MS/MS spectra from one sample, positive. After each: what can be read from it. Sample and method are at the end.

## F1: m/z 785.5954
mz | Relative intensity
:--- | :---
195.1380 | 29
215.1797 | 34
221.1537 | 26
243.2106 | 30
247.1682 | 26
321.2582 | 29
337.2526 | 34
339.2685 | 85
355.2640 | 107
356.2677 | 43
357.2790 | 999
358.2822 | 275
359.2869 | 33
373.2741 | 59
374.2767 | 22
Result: Ion formula C48H81O8+; adduct and structure open. Likely class: Steroids and steroid derivatives. Elutes at 6.1 min.
Possible structures for C24H40O4 [2M+H]+ (probability): Deoxycholic acid, CC(CCC(=O)O)C1CCC2C3CCC4CC(O)CCC4(C)C3CC(O)C12C, p=0.30; ChenoDeoxyCholic acid, CC(CCC(=O)O)C1CCC2C3C(O)CC4CC(O)CCC4(C)C3CCC12C, p=0.13; Hyodeoxycholic acid, CC(CCC(=O)O)C1CCC2C3CC(O)C4CC(O)CCC4(C)C3CCC12C, p=0.05; CC(CCC(=O)O)C1CCC2C3CCC4CC(O)CCC4(C)C3C(O)CC12C, p=0.04; 1beta,3alpha-Dihydroxy-5beta-cholan-24-oic Acid, CC(CCC(=O)O)C1CCC2C3CCC4CC(O)CC(O)C4(C)C3CCC12C, p=0.03; something else, p=0.45
Peak assignments: 339.2685 C24H35O+; 355.2640 C24H35O2+; 357.2790 C24H37O2+; 373.2741 C24H37O3+

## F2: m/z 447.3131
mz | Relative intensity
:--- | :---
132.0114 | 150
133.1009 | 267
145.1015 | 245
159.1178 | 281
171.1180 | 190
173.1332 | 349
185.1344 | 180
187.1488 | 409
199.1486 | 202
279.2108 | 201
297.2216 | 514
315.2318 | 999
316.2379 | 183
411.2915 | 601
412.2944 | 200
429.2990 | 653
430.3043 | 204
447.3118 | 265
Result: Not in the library, but it fragments like Hecogenin (CC1CCC2(OC1)OC1CC3C4CCC5CC(O)CCC5(C)C4CC(=O)C3(C)C1C2C) offset by +15.9949 = +O. 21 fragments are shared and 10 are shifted. Formula C27H42O5, [M+H]+. Treat the relationship as a lead only. Elutes at 6.1 min.
Peak assignments: 133.1009 C10H13+; 145.1015 C11H13+; 159.1178 C12H15+; 171.1180 C13H15+; 173.1332 C13H17+; 187.1488 C14H19+; 199.1486 C15H19+; 297.2216 C21H29O+; 315.2318 C21H31O2+; 411.2915 C27H39O3+ (2 H2O lost); 429.2990 C27H41O4+ (H2O lost); 447.3118 C27H43O5+ precursor

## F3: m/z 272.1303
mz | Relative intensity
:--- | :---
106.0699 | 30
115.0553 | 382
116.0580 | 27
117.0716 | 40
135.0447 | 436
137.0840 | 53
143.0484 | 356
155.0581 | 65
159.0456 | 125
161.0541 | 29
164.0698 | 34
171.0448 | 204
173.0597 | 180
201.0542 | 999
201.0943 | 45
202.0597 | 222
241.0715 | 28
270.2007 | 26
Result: Level 2: Piperyline | C16H17NO3 | [M+H]+ | O=C(C=CC=Cc1ccc2c(c1)OCO2)N1CCCC1 A positional isomer or stereoisomer could give the same spectrum. Compound class: Organoheterocyclic compounds / Benzodioxoles. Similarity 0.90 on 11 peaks. Elutes at 4.5 min.
Peak assignments: 115.0553 C9H7+; 135.0447 C8H7O2+; 143.0484 C10H7O+; 171.0448 C11H7O2+; 173.0597 C11H9O2+ (piece *C=CC=Cc1ccc2c(c1)OCO2); 201.0542 C12H9O3+ (piece *C(=O)C=CC=Cc1ccc2c(c1)OCO2)

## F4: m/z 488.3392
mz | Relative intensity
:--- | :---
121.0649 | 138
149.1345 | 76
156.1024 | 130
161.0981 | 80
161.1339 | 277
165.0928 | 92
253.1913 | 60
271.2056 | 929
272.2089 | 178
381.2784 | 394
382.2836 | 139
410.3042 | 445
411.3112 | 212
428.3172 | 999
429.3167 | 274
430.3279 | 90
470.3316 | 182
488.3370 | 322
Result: Likely formula C29H45NO5 ([M+H]+, ion C29H46NO5+). Likely class: Steroids and steroid derivatives. Elutes at 4.1 min.
Peak assignments: 121.0649 C8H9O+; 156.1024 C8H14NO2+; 271.2056 C19H27O+; 381.2784 C26H37O2+; 410.3042 C27H40NO2+ (C2H6O3 lost); 411.3112 C24H43O5+ (C5H3N lost); 428.3172 C27H42NO3+ (C2H4O2 lost); 488.3370 C29H46NO5+ precursor

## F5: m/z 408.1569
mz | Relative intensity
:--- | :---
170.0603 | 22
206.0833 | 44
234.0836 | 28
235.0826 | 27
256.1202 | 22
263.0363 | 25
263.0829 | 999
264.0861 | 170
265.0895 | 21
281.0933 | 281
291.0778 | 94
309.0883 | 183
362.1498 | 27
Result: Likely formula C22H21N3O5 ([M+H]+, ion C22H22N3O5+). Elutes at 4.6 min.
Possible structures for C22H21N3O5 [M+H]+ (probability): CC(C)C(NC(=O)c1cc2c([nH]c3ccccc32)c(-c2ccc(CO)o2)n1)C(=O)O (in silico), p=0.23; something else, p=0.77
Peak assignments: 263.0829 C16H11N2O2+; 281.0933 C16H13N2O3+; 291.0778 C17H11N2O3+; 309.0883 C17H13N2O4+ (C5H9NO lost)

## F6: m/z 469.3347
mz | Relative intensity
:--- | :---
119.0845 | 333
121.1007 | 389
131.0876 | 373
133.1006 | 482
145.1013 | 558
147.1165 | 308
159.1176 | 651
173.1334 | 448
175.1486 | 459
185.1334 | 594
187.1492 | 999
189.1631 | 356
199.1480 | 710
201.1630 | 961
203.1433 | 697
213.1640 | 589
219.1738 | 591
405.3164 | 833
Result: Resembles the [M+H]+ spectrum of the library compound (C=C(C)C1CCC2(C(=O)O)CCC3(C)C(CCC4C5(C)CCC(=O)C(C)(C)C5C(O)CC43C)C12, m/z 471.3469); the precursor differs by -H2. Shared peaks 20, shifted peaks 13. Ion C30H45O4+, neutral C30H44O4. The formula is firmer than the structure. Elutes at 4.2 min.
Peak assignments: 121.1007 C9H13+; 133.1006 C10H13+; 145.1013 C11H13+; 147.1165 C11H15+; 159.1176 C12H15+; 173.1334 C13H17+; 175.1486 C13H19+; 185.1334 C14H17+; 187.1492 C14H19+; 189.1631 C14H21+; 199.1480 C15H19+; 201.1630 C15H21+; 203.1433 C14H19O+; 213.1640 C16H21+; 219.1738 C15H23O+; 405.3164 C29H41O+ (CH2O2 + H2O lost)

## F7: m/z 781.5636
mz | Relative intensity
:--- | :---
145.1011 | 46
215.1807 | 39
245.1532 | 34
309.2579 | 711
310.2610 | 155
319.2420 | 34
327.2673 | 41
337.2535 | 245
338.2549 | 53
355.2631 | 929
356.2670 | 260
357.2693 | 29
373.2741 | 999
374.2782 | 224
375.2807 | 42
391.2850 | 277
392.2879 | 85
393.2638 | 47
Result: Ion formula C48H77O8+; adduct and structure open. Likely class: Steroids and steroid derivatives. Elutes at 5.5 min.
Peak assignments: 145.1011 C11H13+; 309.2579 C23H33+; 327.2673 C23H35O+; 337.2535 C24H33O+; 355.2631 C24H35O2+; 373.2741 C24H37O3+; 391.2850 C24H39O4+; 393.2638 C23H37O5+

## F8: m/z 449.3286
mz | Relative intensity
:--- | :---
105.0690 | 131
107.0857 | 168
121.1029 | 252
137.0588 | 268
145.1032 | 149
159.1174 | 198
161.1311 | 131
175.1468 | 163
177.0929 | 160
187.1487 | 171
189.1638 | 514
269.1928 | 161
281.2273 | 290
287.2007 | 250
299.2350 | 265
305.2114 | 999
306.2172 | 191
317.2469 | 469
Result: Likely formula C27H44O5 ([M+H]+, ion C27H45O5+). Elutes at 5.6 min.
Possible structures for C27H44O5 [M+H]+ (probability): Digitogenin, CC1CCC2(OC1)OC1C(O)C3C4CCC5CC(O)C(O)CC5(C)C4CCC3(C)C1C2C, p=0.15; Agigenin, CC1CCC2(OC1)OC1CC3C4CC(O)C5CC(O)C(O)CC5(C)C4CCC3(C)C1C2C, p=0.09; CC1CCC2(OC1)OC1CC3C4CCC5C(O)C(O)C(O)CC5(C)C4CCC3(C)C1C2C, p=0.03; something else, p=0.73
Peak assignments: 107.0857 C8H11+; 159.1174 C12H15+; 187.1487 C14H19+; 189.1638 C14H21+; 287.2007 C19H27O2+; 305.2114 C19H29O3+; 317.2469 C21H33O2+

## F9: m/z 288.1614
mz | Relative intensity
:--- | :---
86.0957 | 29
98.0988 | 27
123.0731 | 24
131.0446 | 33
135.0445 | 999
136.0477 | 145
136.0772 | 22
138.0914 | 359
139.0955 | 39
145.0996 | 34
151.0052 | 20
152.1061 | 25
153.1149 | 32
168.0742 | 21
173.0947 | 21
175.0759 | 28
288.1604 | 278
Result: [M+H]+ of Piperanine (C17H21NO3); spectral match. O=C(C=CCCc1ccc2c(c1)OCO2)N1CCCCC1. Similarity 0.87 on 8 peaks. Elutes at 5.1 min.
Peak assignments: 135.0445 C8H7O2+ methylenedioxybenzyl or methoxybenzoyl; 138.0914 C8H12NO+ (piece *C=CC(=O)N1CCCCC1); 175.0759 C11H11O2+ (piece *C=CCCc1ccc2c(c1)OCO2); 288.1604 C17H22NO3+ precursor

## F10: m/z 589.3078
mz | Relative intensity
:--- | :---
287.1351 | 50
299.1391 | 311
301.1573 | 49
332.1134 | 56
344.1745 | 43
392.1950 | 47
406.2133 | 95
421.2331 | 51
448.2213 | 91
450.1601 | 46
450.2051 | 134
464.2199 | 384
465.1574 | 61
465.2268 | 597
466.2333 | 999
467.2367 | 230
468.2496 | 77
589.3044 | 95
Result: Likely formula C33H40N4O6 ([M+H]+, ion C33H41N4O6+). Likely class: Tetrapyrroles and derivatives. Elutes at 3.6 min.
Possible structures for C33H40N4O6 [M+H]+ (probability): CC=C1C(=CC2=NC(=Cc3[nH]c(CC4NC(=O)C(CC)=C4C)c(C)c3CCC(=O)O)C(CCC(=O)O)=C2C)NC(=O)C1C (in silico), p=0.12; something else, p=0.88
Peak assignments: 287.1351 C11H19N4O5+; 299.1391 C17H19N2O3+; 332.1134 C17H18NO6+; 344.1745 C22H22N3O+; 406.2133 C24H28N3O3+; 421.2331 C22H33N2O6+; 448.2213 C26H30N3O4+; 465.2268 C28H33O6+; 466.2333 C26H32N3O5+; 468.2496 C26H34N3O5+; 589.3044 C33H41N4O6+ precursor

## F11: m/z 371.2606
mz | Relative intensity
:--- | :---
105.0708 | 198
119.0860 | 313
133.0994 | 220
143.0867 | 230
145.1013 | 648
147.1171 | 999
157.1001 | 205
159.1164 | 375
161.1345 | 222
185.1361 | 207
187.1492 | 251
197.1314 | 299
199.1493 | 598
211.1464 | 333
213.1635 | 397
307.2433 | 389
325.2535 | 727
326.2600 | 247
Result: Ion formula C24H35O3+; adduct and structure open. Likely class: Steroids and steroid derivatives. Elutes at 5.6 min.
Peak assignments: 105.0708 C8H9+; 119.0860 C9H11+; 145.1013 C11H13+; 147.1171 C11H15+; 159.1164 C12H15+; 187.1492 C14H19+; 199.1493 C15H19+; 213.1635 C16H21+; 307.2433 C23H31+ (CH2O2 + H2O lost); 325.2535 C23H33O+ (CH2O2 lost); 326.2600 C23H34O+•

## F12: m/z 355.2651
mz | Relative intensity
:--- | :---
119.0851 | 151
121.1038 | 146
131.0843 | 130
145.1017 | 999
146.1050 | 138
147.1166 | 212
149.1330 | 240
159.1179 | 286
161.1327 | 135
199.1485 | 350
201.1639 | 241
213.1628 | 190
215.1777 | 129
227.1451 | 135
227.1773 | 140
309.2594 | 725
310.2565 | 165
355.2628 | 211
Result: Ion formula C24H35O2+; adduct and structure open. Likely class: Steroids and steroid derivatives. Possibly formed in the source. Elutes at 5.5 min.
Peak assignments: 119.0851 C9H11+; 145.1017 C11H13+; 147.1166 C11H15+; 149.1330 C11H17+; 159.1179 C12H15+; 161.1327 C12H17+; 199.1485 C15H19+; 201.1639 C15H21+; 309.2594 C23H33+ (CH2O2 lost); 355.2628 C24H35O2+ precursor

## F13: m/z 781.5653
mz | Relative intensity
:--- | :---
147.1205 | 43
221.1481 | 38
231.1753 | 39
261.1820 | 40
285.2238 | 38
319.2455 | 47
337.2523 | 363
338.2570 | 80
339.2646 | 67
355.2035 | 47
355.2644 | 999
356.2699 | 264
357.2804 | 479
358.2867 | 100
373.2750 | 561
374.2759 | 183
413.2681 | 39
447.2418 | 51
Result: Ion formula C48H77O8+; adduct and structure open. Likely class: Steroids and steroid derivatives. Elutes at 6.1 min.
Peak assignments: 337.2523 C24H33O+; 355.2644 C24H35O2+; 357.2804 C24H37O2+; 373.2750 C24H37O3+

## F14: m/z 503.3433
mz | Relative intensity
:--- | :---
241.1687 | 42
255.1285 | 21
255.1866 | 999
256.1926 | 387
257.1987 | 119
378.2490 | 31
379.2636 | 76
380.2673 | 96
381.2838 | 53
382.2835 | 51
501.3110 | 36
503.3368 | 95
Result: Unassigned. Elutes at 4.8 min.

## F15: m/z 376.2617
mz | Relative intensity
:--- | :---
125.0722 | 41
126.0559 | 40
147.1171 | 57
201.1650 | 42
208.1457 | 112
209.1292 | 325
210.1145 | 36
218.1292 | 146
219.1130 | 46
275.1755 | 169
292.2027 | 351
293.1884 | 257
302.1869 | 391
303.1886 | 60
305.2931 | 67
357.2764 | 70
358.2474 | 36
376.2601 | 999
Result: Ion formula C21H34N3O3+; adduct and structure open. Likely class: Benzene and substituted derivatives. Elutes at 5.3 min.
Peak assignments: 126.0559 C6H8NO2+; 147.1171 C11H15+; 201.1650 C15H21+; 209.1292 C11H17N2O2+; 218.1292 C12H16N3O+; 219.1130 C12H15N2O2+; 275.1755 C16H23N2O2+; 292.2027 C16H26N3O2+ (C5H8O lost); 293.1884 C19H23N3+•; 302.1869 C17H24N3O2+ (C4H10O lost); 358.2474 C21H32N3O2+ (H2O lost); 376.2601 C21H34N3O3+ precursor

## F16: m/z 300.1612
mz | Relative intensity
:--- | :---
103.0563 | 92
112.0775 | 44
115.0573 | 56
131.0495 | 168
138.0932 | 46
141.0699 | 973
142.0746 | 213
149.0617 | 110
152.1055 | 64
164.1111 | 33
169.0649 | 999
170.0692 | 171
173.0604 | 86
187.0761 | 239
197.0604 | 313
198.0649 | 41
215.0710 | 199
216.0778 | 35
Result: Ion formula C18H22NO3+; adduct and structure open. Elutes at 4.0 min.
Peak assignments: 131.0495 C9H7O+; 141.0699 C11H9+; 169.0649 C12H9O+; 173.0604 C11H9O2+; 187.0761 C12H11O2+; 197.0604 C13H9O2+; 215.0710 C13H11O3+ (C5H11N lost)

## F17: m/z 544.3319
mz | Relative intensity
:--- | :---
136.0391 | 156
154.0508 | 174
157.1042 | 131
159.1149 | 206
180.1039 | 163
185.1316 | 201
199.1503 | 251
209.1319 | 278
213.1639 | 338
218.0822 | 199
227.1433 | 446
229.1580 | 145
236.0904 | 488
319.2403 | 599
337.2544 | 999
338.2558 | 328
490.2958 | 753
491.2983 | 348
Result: Likely formula C31H45NO7 ([M+H]+, ion C31H46NO7+). Likely class: Steroids and steroid derivatives. Elutes at 5.1 min.
Possible structures for C31H45NO7 [M+H]+ (probability): CC(CCC(=O)Nc1ccc(O)c(C(=O)O)c1)C1CCC2C3C(O)CC4CC(O)CCC4(C)C3CC(O)C12C (in silico), p=0.19; something else, p=0.81
Peak assignments: 136.0391 C7H6NO2+; 154.0508 C7H8NO3+; 209.1319 C16H17+; 213.1639 C16H21+; 218.0822 C12H12NO3+; 227.1433 C16H19O+; 229.1580 C16H21O+; 337.2544 C24H33O+; 490.2958 C31H40NO4+ (3 H2O lost)

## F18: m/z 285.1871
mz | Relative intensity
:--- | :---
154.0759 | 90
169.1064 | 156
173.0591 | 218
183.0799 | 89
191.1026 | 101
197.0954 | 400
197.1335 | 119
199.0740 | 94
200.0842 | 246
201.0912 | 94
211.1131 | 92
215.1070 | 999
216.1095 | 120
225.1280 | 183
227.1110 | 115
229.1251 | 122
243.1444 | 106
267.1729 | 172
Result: Ion formula C19H25O2+; adduct and structure open. Elutes at 6.3 min.
Peak assignments: 173.0591 C11H9O2+; 183.0799 C13H11O+; 197.0954 C14H13O+ (C5H12O lost); 197.1335 C15H17+ (C4H8O2 lost); 200.0842 C13H12O2+•; 201.0912 C13H13O2+ (C6H12 lost); 211.1131 C15H15O+ (C4H10O lost); 215.1070 C14H15O2+ (C5H10 lost); 225.1280 C16H17O+ (C3H8O lost)

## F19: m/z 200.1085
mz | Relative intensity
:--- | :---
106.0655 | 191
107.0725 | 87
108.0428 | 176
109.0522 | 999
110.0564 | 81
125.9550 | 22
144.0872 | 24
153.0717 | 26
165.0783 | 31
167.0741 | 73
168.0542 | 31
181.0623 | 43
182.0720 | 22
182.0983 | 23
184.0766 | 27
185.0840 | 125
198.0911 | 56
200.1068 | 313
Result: Likely formula C13H13NO ([M+H]+, ion C13H14NO+). Likely class: Benzene and substituted derivatives. Elutes at 4.5 min.
Peak assignments: 106.0655 C7H8N+ (C6H6O lost); 109.0522 C6H7NO+•; 185.0840 C12H11NO+•; 200.1068 C13H14NO+ precursor

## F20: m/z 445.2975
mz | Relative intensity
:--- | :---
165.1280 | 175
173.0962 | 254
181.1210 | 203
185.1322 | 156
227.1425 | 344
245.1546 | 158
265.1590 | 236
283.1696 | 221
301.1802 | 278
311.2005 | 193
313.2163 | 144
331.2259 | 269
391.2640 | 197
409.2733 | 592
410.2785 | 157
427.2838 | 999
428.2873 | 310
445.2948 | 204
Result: Likely formula C27H40O5 ([M+H]+, ion C27H41O5+). Elutes at 5.7 min.
Possible structures for C27H40O5 [M+H]+ (probability): CC1CCC2(OC1)OC1CC3C4=C(CC(=O)C3(C)C1C2C)C1(C)CC(O)C(O)CC1CC4, p=0.24; CC1CCC2(OC1)OC1CC3C4C(=O)C=C5CC(O)CCC5(C)C4CC(O)C3(C)C1C2C, p=0.03; something else, p=0.73
Peak assignments: 165.1280 C11H17O+; 173.0962 C12H13O+; 185.1322 C14H17+; 227.1425 C16H19O+; 245.1546 C16H21O2+; 283.1696 C19H23O2+; 301.1802 C19H25O3+; 311.2005 C21H27O2+; 313.2163 C21H29O2+; 331.2259 C21H31O3+; 391.2640 C27H35O2+ (3 H2O lost); 409.2733 C27H37O3+ (2 H2O lost); 427.2838 C27H39O4+ (H2O lost); 445.2948 C27H41O5+ precursor

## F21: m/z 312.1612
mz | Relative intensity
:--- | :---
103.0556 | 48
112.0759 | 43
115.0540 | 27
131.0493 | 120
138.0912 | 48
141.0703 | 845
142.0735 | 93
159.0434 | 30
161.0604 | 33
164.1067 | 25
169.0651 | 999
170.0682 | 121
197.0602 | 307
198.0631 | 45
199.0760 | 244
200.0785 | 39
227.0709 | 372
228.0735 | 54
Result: Ion formula C19H22NO3+; adduct and structure open. Likely class: Benzodioxoles. Elutes at 6.1 min.
Peak assignments: 112.0759 C6H10NO+; 131.0493 C9H7O+; 138.0912 C8H12NO+; 141.0703 C11H9+; 169.0651 C12H9O+; 197.0602 C13H9O2+; 199.0760 C13H11O2+; 227.0709 C14H11O3+ (C5H11N lost)

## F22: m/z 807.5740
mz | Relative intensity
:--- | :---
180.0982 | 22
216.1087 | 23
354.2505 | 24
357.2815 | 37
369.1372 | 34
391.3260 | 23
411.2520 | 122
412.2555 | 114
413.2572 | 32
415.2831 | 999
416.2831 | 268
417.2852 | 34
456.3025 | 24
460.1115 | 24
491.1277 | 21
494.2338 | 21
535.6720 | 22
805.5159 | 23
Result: Ion formula C48H80NaO8+; adduct and structure open. Likely class: Steroids and steroid derivatives. Elutes at 5.4 min.

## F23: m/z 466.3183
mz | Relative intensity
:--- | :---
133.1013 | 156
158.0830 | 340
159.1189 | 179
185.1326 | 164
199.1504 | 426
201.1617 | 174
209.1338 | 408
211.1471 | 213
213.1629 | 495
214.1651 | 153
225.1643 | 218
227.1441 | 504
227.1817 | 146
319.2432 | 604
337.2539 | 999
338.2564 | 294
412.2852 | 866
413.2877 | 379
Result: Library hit: glycocholic acid; C26H43NO6; [M+H]+; CC(CCC(=O)NCC(=O)O)C1CCC2C3C(O)CC4CC(O)CCC4(C)C3CC(O)C12C. Elutes at 4.0 min.
Peak assignments: 133.1013 C10H13+; 185.1326 C14H17+; 209.1338 C16H17+; 213.1629 C16H21+; 225.1643 C17H21+; 227.1441 C16H19O+; 319.2432 C24H31+; 337.2539 C24H33O+; 412.2852 C26H38NO3+ (3 H2O lost)

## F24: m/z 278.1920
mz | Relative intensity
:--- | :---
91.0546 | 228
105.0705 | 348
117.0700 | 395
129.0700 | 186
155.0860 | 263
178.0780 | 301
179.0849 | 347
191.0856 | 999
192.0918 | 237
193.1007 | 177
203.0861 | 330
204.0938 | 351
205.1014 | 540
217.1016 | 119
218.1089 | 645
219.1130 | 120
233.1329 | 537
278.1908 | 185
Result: [M+H]+ of Amitriptyline (C20H23N); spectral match. CN(C)CCC=C1c2ccccc2CCc2ccccc21 Stereochemistry is not determined. Class: Benzenoids / Dibenzocycloheptenes. Elutes at 3.8 min.
Peak assignments: 91.0546 C7H7+ benzyl/tropylium; 105.0705 C8H9+; 117.0700 C9H9+; 129.0700 C10H9+; 155.0860 C12H11+; 178.0780 C14H10+•; 179.0849 C14H11+ (C6H13N lost); 191.0856 C15H11+ (C5H13N lost); 193.1007 C15H13+ (C5H11N lost); 204.0938 C16H12+•; 205.1014 C16H13+ (piece *C=C1c2ccccc2CCc2ccccc21); 218.1089 C17H14+•; 233.1329 C18H17+ (C2H7N lost); 278.1908 C20H24N+ precursor

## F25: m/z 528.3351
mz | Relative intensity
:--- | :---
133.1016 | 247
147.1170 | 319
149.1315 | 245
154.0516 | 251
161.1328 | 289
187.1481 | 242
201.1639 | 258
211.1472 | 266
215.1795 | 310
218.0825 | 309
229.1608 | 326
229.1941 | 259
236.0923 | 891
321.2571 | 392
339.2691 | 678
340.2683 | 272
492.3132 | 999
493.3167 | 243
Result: Likely formula C31H45NO6 ([M+H]+, ion C31H46NO6+). Likely class: Steroids and steroid derivatives. Elutes at 5.7 min.
Possible structures for C31H45NO6 [M+H]+ (probability): CC(CCC(=O)Nc1ccc(O)c(C(=O)O)c1)C1CCC2C3CCC4CC(O)CCC4(C)C3CC(O)C12C (in silico), p=0.18; CC(CCC(=O)Nc1ccc(O)c(C(=O)O)c1)C1CCC2C3C(O)CC4CC(O)CCC4(C)C3CCC12C, p=0.06; something else, p=0.76
Peak assignments: 133.1016 C10H13+; 147.1170 C11H15+; 161.1328 C12H17+; 187.1481 C14H19+; 201.1639 C15H21+; 215.1795 C16H23+; 218.0825 C12H12NO3+; 229.1941 C17H25+; 236.0923 C12H14NO4+; 321.2571 C24H33+; 339.2691 C24H35O+; 492.3132 C31H42NO4+ (2 H2O lost)

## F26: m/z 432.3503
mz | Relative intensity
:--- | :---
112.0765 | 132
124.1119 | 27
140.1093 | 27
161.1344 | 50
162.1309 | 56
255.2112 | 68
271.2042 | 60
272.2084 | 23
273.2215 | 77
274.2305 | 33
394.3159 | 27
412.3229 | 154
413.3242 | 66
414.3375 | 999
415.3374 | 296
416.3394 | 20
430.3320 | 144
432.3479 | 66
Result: Likely formula C27H45NO3 ([M+H]+, ion C27H46NO3+). Elutes at 4.0 min.
Possible structures for C27H45NO3 [M+H]+ (probability): CC1CNC2C(C)C3C(CC4C5CCC6CC(O)CCC6(C)C5CCC43C)OC2(O)C1, p=0.11; CC1CNC2(CC1O)OC1CC3C4CCC5CC(O)CCC5(C)C4CCC3(C)C1C2C, p=0.06; Peimine, CC1CCC2N(C1)CC1C3CC4C(CC(O)C5CC(O)CCC54C)C3CCC1C2(C)O, p=0.04; something else, p=0.79
Peak assignments: 112.0765 C6H10NO+; 255.2112 C19H27+; 273.2215 C19H29O+; 414.3375 C27H44NO2+ (H2O lost); 432.3479 C27H46NO3+ precursor

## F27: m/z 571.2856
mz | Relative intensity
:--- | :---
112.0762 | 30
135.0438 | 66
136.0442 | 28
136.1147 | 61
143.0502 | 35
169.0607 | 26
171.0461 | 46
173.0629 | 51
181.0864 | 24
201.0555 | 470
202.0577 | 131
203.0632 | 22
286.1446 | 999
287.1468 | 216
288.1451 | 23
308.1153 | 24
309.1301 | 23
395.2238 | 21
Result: Ion formula C34H39N2O6+; adduct and structure open. Likely class: Benzodioxoles. Elutes at 5.3 min.
Peak assignments: 135.0438 C8H7O2+; 201.0555 C12H9O3+; 286.1446 C17H20NO3+

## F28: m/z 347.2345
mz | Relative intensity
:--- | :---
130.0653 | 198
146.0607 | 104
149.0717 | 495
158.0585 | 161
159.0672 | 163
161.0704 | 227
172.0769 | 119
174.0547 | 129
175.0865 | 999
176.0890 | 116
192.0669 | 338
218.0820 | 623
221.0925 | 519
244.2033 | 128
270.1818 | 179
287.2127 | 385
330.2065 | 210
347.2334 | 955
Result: Likely formula C20H30N2O3 ([M+H]+, ion C20H31N2O3+). Elutes at 4.8 min.
Peak assignments: 130.0653 C9H8N+; 146.0607 C9H8NO+; 149.0717 C8H9N2O+; 159.0672 C10H9NO+•; 161.0704 C9H9N2O+; 174.0547 C10H8NO2+; 175.0865 C10H11N2O+; 218.0820 C12H12NO3+; 221.0925 C11H13N2O3+; 287.2127 C18H27N2O+ (C2H4O2 lost); 330.2065 C20H28NO3+ (NH3 lost); 347.2334 C20H31N2O3+ precursor

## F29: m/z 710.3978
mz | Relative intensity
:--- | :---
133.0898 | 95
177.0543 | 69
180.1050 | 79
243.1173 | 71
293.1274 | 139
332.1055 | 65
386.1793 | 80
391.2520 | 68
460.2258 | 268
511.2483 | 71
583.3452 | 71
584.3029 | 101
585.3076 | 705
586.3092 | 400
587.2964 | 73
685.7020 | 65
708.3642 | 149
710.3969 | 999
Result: Best formula C39H48FN9O3 as [M+H]+; not identified further. Elutes at 3.6 min.
Peak assignments: 177.0543 C10H9O3+; 180.1050 C10H13FN2+•; 332.1055 C17H11FN7+; 391.2520 C21H32FN4O2+; 583.3452 C36H44FN4O2+; 585.3076 C32H38FN8O2+; 587.2964 C36H36FN6O+; 710.3969 C39H49FN9O3+ precursor

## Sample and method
Species: Homo sapiens and Solanum lycopersicum mixture
MS platform: maXis
Run details: extract: 70/30 methanol/water, SPE Oasis HLB; serum percent: 0; material: mixture of human serum (NIST SRM 1950), human fecal extracts and tomato seedling extract
Study: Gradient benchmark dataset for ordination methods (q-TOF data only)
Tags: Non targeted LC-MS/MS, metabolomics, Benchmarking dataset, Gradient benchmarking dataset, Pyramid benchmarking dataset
